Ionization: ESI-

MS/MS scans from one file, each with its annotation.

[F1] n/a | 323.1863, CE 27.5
peaks = {57.0344: (27.4, "C3H5O-"), 59.0137: (20.0, "C2H3O2-"), 71.0502: (100.0, "C4H7O-"), 81.0347: (12.9, "C5H5O-"), 93.0346: (13.5, "C6H5O-"), 95.0503: (56.6, "C6H7O-"), 106.0425: (16.1, "C7H6O-•"), 109.0658: (50.5, "C7H9O-"), 121.0661: (17.5, "C8H9O-"), 135.0815: (22.6, "C9H11O-"), 165.0919: (19.2, "C10H13O2-"), 177.1287: (13.1, "C12H17O-"), 185.1183: (17.4, "C10H17O3-"), 189.1287: (45.8, "C13H17O-"), 205.1596: (23.6, "C14H21O-"), 237.1497: (87.0, "C14H21O3- (loss of C4H6O2)"), 243.1747: 22.8, 249.1491: 29.9, 287.1659: (71.5, "C18H23O3- (loss of 2 H2O)"), 305.1756: (67.4, "C18H25O4- (loss of H2O)"), 305.2122: 30.3, 323.1871: (15.8, "C18H27O5- precursor")}
Assignment: The ion is C18H27O5-.

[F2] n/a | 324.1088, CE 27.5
peaks = {59.0138: (22.5, "C2H3O2-"), 71.0138: (4.1, "C3H3O2-"), 92.0505: (14.5, "C6H6N-"), 97.0296: (4.3, "C5H5O2-"), 119.0503: (32.3, "C8H7O-"), 150.0561: (100.0, "C8H8NO2-"), 160.0771: (4.2, "C10H10NO-"), 163.0401: (28.3, "C9H7O3-"), 186.0925: (6.5, "C12H12NO-"), 192.1034: (12.2, "C11H14NO2-"), 194.0821: (19.9, "C10H12NO3-"), 204.1031: (4.5, "C12H14NO2-"), 218.1185: (13.1, "C13H16NO2-"), 236.1294: (4.7, "C13H18NO3- (loss of C2O4)"), 280.1186: 7.4, 324.1087: (16.4, "C15H18NO7- precursor")}
Assignment: Ion C15H18NO7-, likely [M-H]- of C15H19NO7; structure open.

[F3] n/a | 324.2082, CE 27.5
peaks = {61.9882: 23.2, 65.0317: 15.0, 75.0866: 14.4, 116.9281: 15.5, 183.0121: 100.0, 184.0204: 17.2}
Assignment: Unassigned.

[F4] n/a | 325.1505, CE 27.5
peaks = {59.0138: (100.0, "C2H3O2-"), 71.0139: (5.4, "C3H3O2-"), 101.0243: (4.5, "C4H5O3-"), 134.0472: 7.8, 161.0456: (4.4, "C6H9O5-"), 265.1293: (9.5, "C11H21O7- (loss of C2H4O2)")}
Assignment: The ion is C13H25O9-.

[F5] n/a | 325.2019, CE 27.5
peaks = {57.0344: (23.9, "C3H5O-"), 59.0138: (31.7, "C2H3O2-"), 69.0347: (19.4, "C4H5O-"), 70.0417: 28.2, 83.0504: (17.5, "C5H7O-"), 97.0658: (38.6, "C6H9O-"), 111.0817: (25.8, "C7H11O-"), 125.0971: (11.9, "C8H13O-"), 137.0973: (14.3, "C9H13O-"), 151.1126: (34.6, "C10H15O-"), 153.0921: (17.0, "C9H13O2-"), 153.1289: (14.7, "C10H17O-"), 163.1127: (18.2, "C11H15O-"), 165.1289: (22.0, "C11H17O-"), 171.1024: (15.9, "C9H15O3-"), 181.1234: (45.0, "C11H17O2-"), 197.1186: (23.3, "C11H17O3-"), 209.1183: (100.0, "C12H17O3-"), 245.1912: (12.9, "C17H25O- (loss of CH4O4)"), 289.1801: 13.8, 307.1906: 88.3, 325.2022: (18.6, "C18H29O5- precursor")}
Assignment: Ion C18H29O5-, likely [M-H]- of C18H30O5; structure open.

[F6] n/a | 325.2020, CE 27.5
peaks = {57.0344: (5.1, "C3H5O-"), 58.0059: 5.9, 101.0608: (5.8, "C5H9O2-"), 109.0659: (5.3, "C7H9O-"), 115.0765: (6.0, "C6H11O2-"), 125.0972: (5.5, "C8H13O-"), 127.0766: (6.3, "C7H11O2-"), 151.1131: (21.4, "C10H15O-"), 153.1286: (10.7, "C10H17O-"), 181.1235: (7.0, "C11H17O2-"), 197.1181: (24.5, "C11H17O3-"), 199.1339: (32.9, "C11H19O3-"), 209.1182: (10.3, "C12H17O3-"), 211.1343: (11.6, "C12H19O3-"), 215.1285: (16.6, "C11H19O4-"), 223.1337: (16.5, "C13H19O3-"), 227.1289: (100.0, "C12H19O4- (loss of C6H10O)"), 228.1321: 7.4, 229.1447: (36.7, "C12H21O4- (loss of C6H8O)"), 289.1814: (13.1, "C18H25O3- (loss of 2 H2O)"), 307.1916: (33.9, "C18H27O4- (loss of H2O)"), 325.2020: (49.5, "C18H29O5- precursor")}
Assignment: Ion C18H29O5-, likely [M-H]- of C18H30O5; structure open.

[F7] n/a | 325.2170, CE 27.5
peaks = {149.0972: (93.1, "C10H13O-"), 150.1005: 4.1, 163.1129: (98.7, "C11H15O-"), 164.1163: 5.1, 183.0121: 6.7, 325.2173: (100.0, "C22H29O2- precursor")}
Assignment: Ion C22H29O2-, likely [M-H]- of C22H30O2; structure open.
Possible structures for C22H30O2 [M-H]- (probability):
- Cc1cc(Cc2cc(C)cc(C(C)(C)C)c2O)c(O)c(C(C)C)c1 (19%)
- Cc1cc(Cc2cccc(C(C)(C)C)c2O)c(O)c(C(C)(C)C)c1 (5%)
- Cc1cc(Cc2cc(C(C)(C)C)ccc2O)c(O)c(C(C)(C)C)c1 (4%)
- Cc1cc(O)c(C(C)C)cc1Cc1cc(C(C)(C)C)c(O)cc1C (3%)
- Cc1cc(C(C)(C)C)cc(Cc2cc(C(C)(C)C)ccc2O)c1O (in silico) (3%)
- other (66%)

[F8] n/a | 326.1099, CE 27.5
peaks = {59.0138: (12.3, "C2H3O2-"), 61.9883: 43.5, 134.0473: (100.0, "C5H4N5-"), 184.0099: 5.6}
Assignment: The ion is C12H16N5O6-. Likely class: Purine nucleosides.

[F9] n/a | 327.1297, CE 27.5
peaks = {59.0138: (100.0, "C2H3O2-"), 71.0138: (66.7, "C3H3O2-"), 72.9931: (7.1, "C2HO3-"), 73.0294: (12.6, "C3H5O2-"), 75.0088: (5.9, "C2H3O3-"), 85.0295: (15.0, "C4H5O2-"), 87.0088: (14.9, "C3H3O3-"), 89.0244: (52.6, "C3H5O3-"), 101.0245: (31.8, "C4H5O3-"), 113.0245: (16.9, "C5H5O3-"), 115.0036: (5.5, "C4H3O4-"), 119.0350: (22.4, "C4H7O4-"), 129.0193: (11.2, "C5H5O4-"), 143.0347: (4.7, "C6H7O4-"), 147.0299: (23.2, "C5H7O5-"), 161.0456: (8.4, "C6H9O5-"), 165.0769: (26.0, "C6H13O5-"), 179.0562: (15.8, "C6H11O6-"), 267.1084: (16.7, "C10H19O8- (loss of C2H4O2)"), 327.1292: (50.9, "C12H23O10- precursor")}
Assignment: The ion is C12H23O10-.

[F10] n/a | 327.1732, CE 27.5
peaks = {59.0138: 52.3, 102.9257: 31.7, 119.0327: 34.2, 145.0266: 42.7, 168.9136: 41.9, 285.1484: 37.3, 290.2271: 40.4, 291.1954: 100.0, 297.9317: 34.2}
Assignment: No confident match or formula.

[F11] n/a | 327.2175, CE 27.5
peaks = {59.0138: (2.7, "C2H3O2-"), 83.0502: (2.5, "C5H7O-"), 85.0295: (3.0, "C4H5O2-"), 97.0657: (2.2, "C6H9O-"), 109.0659: (1.6, "C7H9O-"), 111.0816: (4.8, "C7H11O-"), 129.0923: (8.5, "C7H13O2-"), 141.0921: (2.5, "C8H13O2-"), 163.1131: (2.1, "C11H15O-"), 169.1233: (2.9, "C10H17O2-"), 171.1026: (5.4, "C9H15O3-"), 185.1184: (10.5, "C10H17O3-"), 197.1183: (31.1, "C11H17O3-"), 198.1216: 2.5, 199.1356: 2.5, 209.1183: (18.2, "C12H17O3-"), 211.1340: (5.4, "C12H19O3-"), 227.1292: (2.0, "C12H19O4-"), 229.1445: (1.8, "C12H21O4- (loss of C6H10O)"), 291.1958: 4.2, 309.2069: (5.3, "C18H29O4- (loss of H2O)"), 327.2174: (100.0, "C18H31O5- precursor")}
Assignment: The ion is C18H31O5-.

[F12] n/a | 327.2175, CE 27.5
peaks = {57.0344: (2.3, "C3H5O-"), 69.0346: 1.2, 71.0137: (1.1, "C3H3O2-"), 85.0295: (4.5, "C4H5O2-"), 95.0502: (1.1, "C6H7O-"), 97.0660: (4.4, "C6H9O-"), 125.0971: 1.2, 127.1129: (1.9, "C8H15O-"), 165.1289: (1.1, "C11H17O-"), 171.1026: (9.4, "C9H15O3-"), 183.1390: (5.3, "C11H19O2-"), 185.1183: (1.7, "C10H17O3-"), 193.1236: (2.2, "C12H17O2-"), 209.1175: 1.8, 211.1341: (22.3, "C12H19O3-"), 212.1379: 1.1, 221.1186: 3.3, 229.1447: (13.6, "C12H21O4- (loss of C6H10O)"), 230.1489: 1.1, 239.1288: (1.7, "C13H19O4- (loss of C5H12O)"), 291.1978: (2.1, "C18H27O3- (loss of 2 H2O)"), 327.2177: (100.0, "C18H31O5- precursor")}
Assignment: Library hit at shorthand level: FA 18:2;O3 | C18H32O5 | [M-H]-. Only the carbons, unsaturation and extra oxygens of the chain are known.

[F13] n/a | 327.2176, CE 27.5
peaks = {57.0345: (3.6, "C3H5O-"), 69.0347: 3.1, 69.9294: 1.4, 85.0295: (14.7, "C4H5O2-"), 97.0295: (1.8, "C5H5O2-"), 97.0661: (2.9, "C6H9O-"), 127.1127: (1.7, "C8H15O-"), 137.0972: 4.7, 171.1027: (33.3, "C9H15O3-"), 172.1065: 1.5, 183.1387: (2.9, "C11H19O2-"), 201.1134: 1.8, 211.1340: (11.6, "C12H19O3-"), 221.1179: 2.6, 229.1444: (6.8, "C12H21O4- (loss of C6H10O)"), 239.1284: (1.6, "C13H19O4- (loss of C5H12O)"), 291.1971: (1.9, "C18H27O3- (loss of 2 H2O)"), 327.2176: (100.0, "C18H31O5- precursor")}
Assignment: C18H32O5, [M-H]-: FA 18:2;O3 or an isomer (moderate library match).

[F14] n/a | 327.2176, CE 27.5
peaks = {57.0344: (2.1, "C3H5O-"), 73.0294: (4.7, "C3H5O2-"), 97.0660: (2.2, "C6H9O-"), 99.0816: (3.9, "C6H11O-"), 112.0532: 2.6, 115.0765: (1.9, "C6H11O2-"), 127.0763: (2.6, "C7H11O2-"), 127.1127: (1.9, "C8H15O-"), 129.0921: (36.9, "C7H13O2-"), 141.0922: (13.0, "C8H13O2-"), 155.1079: (20.8, "C9H15O2-"), 171.1026: (17.3, "C9H15O3-"), 185.1184: (47.4, "C10H17O3-"), 186.1219: 2.6, 197.1183: (38.6, "C11H17O3-"), 198.1212: 2.7, 209.1182: (6.8, "C12H17O3-"), 211.1343: (2.4, "C12H19O3-"), 291.1969: (13.9, "C18H27O3- (loss of 2 H2O)"), 309.2070: (30.2, "C18H29O4- (loss of H2O)"), 310.2105: 2.8, 327.2174: (100.0, "C18H31O5- precursor")}
Assignment: The ion is C18H31O5-.

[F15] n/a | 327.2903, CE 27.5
peaks = {59.0138: (100.0, "C2H3O2-"), 61.9883: 7.8, 94.9493: 6.4, 289.3488: 6.4, 327.2897: (96.9, "C20H39O3- precursor")}
Assignment: Ion C20H39O3-, likely [M-H]- of C20H40O3; structure open.
Possible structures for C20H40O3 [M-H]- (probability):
- 3-hydroxyeicosanoate, CCCCCCCCCCCCCCCCCC(O)CC(=O)O (21%)
- 3-hydroxy-3,7,11,15-tetramethylhexadecanoic acid, CC(C)CCCC(C)CCCC(C)CCCC(C)(O)CC(=O)O (3%)
- other (76%)

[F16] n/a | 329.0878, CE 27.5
peaks = {59.0138: (8.1, "C2H3O2-"), 71.0138: (9.3, "C3H3O2-"), 101.0245: (6.0, "C4H5O3-"), 113.0245: (4.8, "C5H5O3-"), 122.0374: (100.0, "C7H6O2-•"), 122.0610: 5.4, 123.0458: (15.2, "C7H7O2-"), 150.0561: 15.6, 159.0150: (5.2, "C2H7O8-"), 161.0456: (10.0, "C6H9O5-"), 165.0558: (5.4, "C9H9O3-"), 187.0098: (9.4, "C3H7O9-"), 312.1088: 9.1, 329.0884: (4.9, "C14H17O9- precursor")}
Assignment: Ion C14H17O9-, likely [M-H]- of C14H18O9; structure open. Likely class: Organooxygen compounds.

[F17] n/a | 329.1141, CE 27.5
peaks = {82.0297: (5.1, "C4H4NO-"), 106.0663: (7.9, "C7H8N-"), 132.0455: (28.7, "C8H6NO-"), 133.0535: (28.4, "C8H7NO-•"), 134.0612: (38.8, "C8H8NO-"), 160.0404: (19.7, "C9H6NO2-"), 161.0482: (71.2, "C9H7NO2-•"), 162.0560: (88.7, "C9H8NO2-"), 163.0594: 4.7, 193.0378: (21.0, "C9H7NO4-•"), 212.0717: (5.8, "C13H10NO2-"), 214.0870: (5.9, "C13H12NO2-"), 241.0619: (6.9, "C13H9N2O3- (loss of C4H8O2)"), 242.1183: (6.3, "C15H16NO2- (loss of C2HNO3)"), 243.1136: (4.5, "C14H15N2O2- (loss of C3H2O3)"), 257.0930: (10.8, "C14H13N2O3- (loss of C3H4O2)"), 269.0929: (6.8, "C15H13N2O3- (loss of C2H4O2)"), 285.1243: (69.3, "C16H17N2O3- (loss of CO2)"), 286.1280: 6.0, 311.1038: (9.6, "C17H15N2O4- (loss of H2O)"), 329.1140: (100.0, "C17H17N2O5- precursor")}
Assignment: Ion C17H17N2O5-, likely [M-H]- of C17H18N2O5; structure open.

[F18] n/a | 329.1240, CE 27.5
peaks = {59.0138: (100.0, "C2H3O2-"), 69.0346: (14.6, "C4H5O-"), 71.0136: (4.0, "C3H3O2-"), 101.0244: (8.1, "C4H5O3-"), 123.0451: (10.4, "C7H7O2-"), 151.0400: (34.7, "C8H7O3-"), 161.0476: 7.2, 167.0351: (4.6, "C8H7O4-"), 221.0815: (4.5, "C12H13O4-"), 269.1031: (4.4, "C13H17O6- (loss of C2H4O2)"), 285.1235: 4.3}
Assignment: The ion is C15H21O8-.
Possible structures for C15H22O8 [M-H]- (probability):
- COC(=O)C1=COC(O)C2C1C(O)C(OC(=O)C(C)C)C2(C)O (19%)
- other (81%)

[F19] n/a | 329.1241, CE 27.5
peaks = {65.0396: (5.2, "C5H5-"), 69.0346: (35.0, "C4H5O-"), 72.9931: (82.1, "C2HO3-"), 73.0294: (5.4, "C3H5O2-"), 93.0346: (23.0, "C6H5O-"), 95.0503: (22.4, "C6H7O-"), 101.0243: (6.9, "C4H5O3-"), 105.0347: (38.6, "C7H5O-"), 121.0297: (7.8, "C7H5O2-"), 121.0660: (11.9, "C8H9O-"), 123.0455: (12.0, "C7H7O2-"), 133.0297: (17.4, "C8H5O2-"), 133.0662: (13.7, "C9H9O-"), 135.0451: (5.3, "C8H7O2-"), 151.0400: (21.2, "C8H7O3-"), 153.0557: (100.0, "C8H9O3-"), 165.0558: (15.1, "C9H9O3-"), 177.0556: (6.8, "C10H9O3-"), 181.0506: (16.8, "C9H9O4-"), 209.0455: (59.0, "C10H9O5-"), 227.0560: (5.7, "C10H11O6-"), 269.1036: (13.8, "C13H17O6- (loss of C2H4O2)")}
Assignment: The ion is C15H21O8-.

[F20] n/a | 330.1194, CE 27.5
peaks = {59.0138: (17.2, "C2H3O2-"), 71.0138: (9.2, "C3H3O2-"), 87.0088: (18.3, "C3H3O3-"), 101.0243: (5.3, "C4H5O3-"), 113.0246: (4.3, "C5H5O3-"), 121.0537: 4.6, 122.0612: (33.7, "C7H8NO-"), 123.0453: (15.6, "C7H7O2-"), 134.0608: (4.5, "C8H8NO-"), 136.0767: (16.9, "C8H10NO-"), 150.0561: (100.0, "C8H8NO2-"), 151.0400: (46.1, "C8H7O3-"), 152.0720: (7.2, "C8H10NO2-"), 169.0506: (23.4, "C8H9O4-"), 174.9928: 4.0, 175.0636: 4.3, 176.0716: (10.0, "C10H10NO2-"), 312.1089: (55.4, "C14H18NO7- (loss of H2O)"), 313.1115: 4.5, 330.1193: (35.3, "C14H20NO8- precursor")}
Assignment: Ion C14H20NO8-, likely [M-H]- of C14H21NO8; structure open.
Possible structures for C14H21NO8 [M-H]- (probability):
- Pyridoxine + O-Hex, Cc1ncc(COC2OC(CO)C(O)C(O)C2O)c(CO)c1O (26%)
- Cc1ncc(COC2(CO)OC(CO)C(O)C2O)c(CO)c1O (12%)
- Cc1ncc(COCC2OC(O)C(O)C(O)C2O)c(CO)c1O (7%)
- other (55%)

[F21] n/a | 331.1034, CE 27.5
peaks = {59.0138: (8.6, "C2H3O2-"), 71.0137: (6.5, "C3H3O2-"), 84.0090: 6.0, 110.0011: 6.1, 125.0245: (6.2, "C6H5O3-"), 137.9956: 9.9, 153.0194: (100.0, "C7H5O4-"), 154.0256: 4.2, 167.0349: (11.1, "C8H7O4-"), 168.0428: (52.3, "C8H8O4-•"), 169.0504: (11.8, "C8H9O4-"), 331.1039: (6.4, "C14H19O9- precursor")}
Assignment: The ion is C14H19O9-.

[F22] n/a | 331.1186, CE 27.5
peaks = {69.0345: (29.9, "C4H5O-"), 133.0295: (10.4, "C8H5O2-"), 134.0377: 6.8, 135.0452: (100.0, "C8H7O2-"), 136.0484: 4.0, 161.0244: (36.7, "C9H5O3-"), 179.0349: (85.0, "C9H7O4-"), 261.0765: (10.3, "C14H13O5- (loss of C4H6O)"), 331.1184: (44.8, "C18H19O6- precursor")}
Assignment: Ion C18H19O6-, likely [M-H]- of C18H20O6; structure open.

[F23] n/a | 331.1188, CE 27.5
peaks = {69.0346: (27.4, "C4H5O-"), 133.0296: (10.3, "C8H5O2-"), 134.0376: 6.3, 135.0453: (100.0, "C8H7O2-"), 136.0485: 4.1, 161.0245: (33.2, "C9H5O3-"), 179.0350: (86.5, "C9H7O4-"), 261.0769: (8.4, "C14H13O5- (loss of C4H6O)"), 331.1185: (44.2, "C18H19O6- precursor")}
Assignment: Ion C18H19O6-, likely [M-H]- of C18H20O6; structure open.

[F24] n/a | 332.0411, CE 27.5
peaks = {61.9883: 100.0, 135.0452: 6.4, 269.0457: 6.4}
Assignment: Ion formula probably C15H10NO8-.

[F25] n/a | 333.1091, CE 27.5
peaks = {94.0661: (4.5, "C6H8N-"), 106.0662: (11.7, "C7H8N-"), 120.0457: (4.6, "C7H6NO-"), 122.0613: (16.3, "C7H8NO-"), 132.0454: (8.2, "C8H6NO-"), 138.0561: (22.2, "C7H8NO2-"), 289.1193: (100.0, "C15H17N2O4- (loss of CO2)"), 290.1228: 9.2, 333.1090: (7.9, "C16H17N2O6- precursor")}
Assignment: Ion C16H17N2O6-, likely [M-H]- of C16H18N2O6; structure open.
